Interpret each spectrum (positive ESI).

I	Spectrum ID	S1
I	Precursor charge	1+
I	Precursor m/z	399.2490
55.0537: 4 | 57.0693: 5 C4H9+ | 69.0691: 4 | 81.0693: 4 C6H9+ | 86.0956: 9 | 95.0848: 6 C7H11+ |
123.0796: 4 | 161.0285: 9 | 171.0042: 17 | 189.0146: 38 C8H6NaO4+ | 301.1396: 100 C16H22NaO4+ | 301.1801: 3 |
321.2246: 3 | 399.2494: 35 C23H36NaO4+ precursor
Likely formula C23H36O4 ([M+Na]+, ion C23H36NaO4+). Estimated probability 0.93. RT = 847 s.
Possible structures for C23H36O4 [M+Na]+ (probability): 2-O-heptan-2-yl 1-O-octyl benzene-1,2-dicarboxylate, CCCCCCCCOC(=O)c1ccccc1C(=O)OC(C)CCCCC 0.06 | CCCCCCCCOC(=O)c1ccccc1C(=O)OC(C(C)C)C(C)C 0.06 | 2-O-heptan-4-yl 1-O-octyl benzene-1,2-dicarboxylate, CCCCCCCCOC(=O)c1ccccc1C(=O)OC(CCC)CCC 0.05 | 1-O-heptyl 2-O-octyl benzene-1,2-dicarboxylate, CCCCCCCCOC(=O)c1ccccc1C(=O)OCCCCCCC (in silico) 0.04 | CCCCCCCCOC(=O)c1ccccc1C(=O)OC(C)CCC(C)C 0.03 | other 0.76

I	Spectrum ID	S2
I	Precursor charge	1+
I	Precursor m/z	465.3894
55.0539: 5 C4H7+ | 57.0693: 17 C4H9+ | 67.0536: 10 C5H7+ | 69.0691: 9 C5H9+ | 71.0848: 12 C5H11+ | 81.0690: 13 C6H9+ |
83.0847: 7 C6H11+ | 85.1004: 7 C6H13+ | 95.0847: 15 C7H11+ | 107.0846: 4 C8H11+ | 109.1003: 7 C8H13+ | 135.1160: 6 C10H15+ |
155.1415: 5 C10H19O+ | 465.3901: 100 C29H53O4+ precursor
Likely formula C29H54O5 ([M+H-H2O]+, ion C29H53O4+). Class: Glycerolipids. Estimated probability 0.92. RT = 850 s

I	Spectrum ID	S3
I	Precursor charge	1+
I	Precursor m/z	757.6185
86.0956: 18 C5H12N+ | 124.9989: 7 C2H6O4P+ | 146.9808: 22 | 184.0724: 100 C5H15NO4P+
[M+H]+ of SM 38:2;O2, C43H85N2O6P. Estimated probability 0.96. RT = 852 s

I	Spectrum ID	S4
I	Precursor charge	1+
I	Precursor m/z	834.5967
60.0802: 4 | 86.0956: 17 C5H12N+ | 124.9989: 9 C2H6O4P+ | 146.9809: 4 | 184.0724: 100 C5H15NO4P+ | 185.0756: 15 |
186.0768: 5
[M+H]+ of PC 40:6, C48H84NO8P. Estimated probability 0.96. RT = 852 s

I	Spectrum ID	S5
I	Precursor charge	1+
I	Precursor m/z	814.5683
67.0536: 12 C5H7+ | 71.0723: 9 | 79.0535: 8 C6H7+ | 81.0691: 13 C6H9+ | 86.0956: 61 C5H12N+ | 93.0691: 9 C7H9+ |
95.0847: 13 C7H11+ | 124.9990: 8 | 146.9808: 100 C2H5NaO4P+ | 184.0724: 99 | 185.0756: 14 | 186.0769: 13 |
631.5060: 14 | 755.4987: 15
The ion is C46H82NNaO7P+. Class: Glycerophospholipids. Another ion of the same compound would help confirm this. Estimated probability 0.91. RT = 853 s

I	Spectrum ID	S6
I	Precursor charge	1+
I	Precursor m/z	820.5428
60.0802: 4 | 86.0956: 20 C5H12N+ | 124.9989: 10 | 146.9808: 4 C2H5NaO4P+ | 184.0724: 100 | 185.0757: 22 |
186.0769: 8 | 637.4801: 5
The ion is C44H80NNaO9P+. Class: Glycerophospholipids. Another ion of the same compound would help confirm this. Estimated probability 0.97. RT = 862 s

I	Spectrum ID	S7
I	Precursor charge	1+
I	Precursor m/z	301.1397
105.0326: 12 C7H5O+ | 121.0783: 6 | 171.0041: 29 | 189.0146: 100 C8H6NaO4+ | 203.0667: 6 C10H12NaO3+ | 269.9514: 5 |
301.1397: 62 C16H22NaO4+ precursor
Likely formula C16H22O4 ([M+Na]+, ion C16H22NaO4+). Class: Benzene and substituted derivatives. Estimated probability 0.95. RT = 864 s.
Possible structures for C16H22O4 [M+Na]+ (probability): Dibutyl phthalate, CCCCOC(=O)c1ccccc1C(=O)OCCCC 0.48 | MEHP, CCCCC(CC)COC(=O)c1ccccc1C(=O)O 0.16 | Octyl hydrogen phthalate, CCCCCCCCOC(=O)c1ccccc1C(=O)O 0.13 | 2-octan-2-yloxycarbonylbenzoic acid, CCCCCCC(C)OC(=O)c1ccccc1C(=O)O 0.04 | other 0.19

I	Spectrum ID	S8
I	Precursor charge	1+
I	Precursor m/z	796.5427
60.0803: 4 | 86.0957: 18 C5H12N+ | 87.0990: 3 | 124.9989: 8 | 184.0724: 100 | 185.0757: 23 |
186.0770: 9 | 613.4800: 5 C39H65O5+
The ion is C42H80NNaO9P+. Another ion of the same compound would help confirm this. Estimated probability 0.92. RT = 882 s

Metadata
Sample origin: Homo sapiens
Acquired on: Orbitrap Fusion Lumos
Extract: cold ethanol protein precipitation
Group: suite 3 material A
Material: plasma (NIST RM 8231 suite)
Method: C18 HSS T3, positive mode
Title: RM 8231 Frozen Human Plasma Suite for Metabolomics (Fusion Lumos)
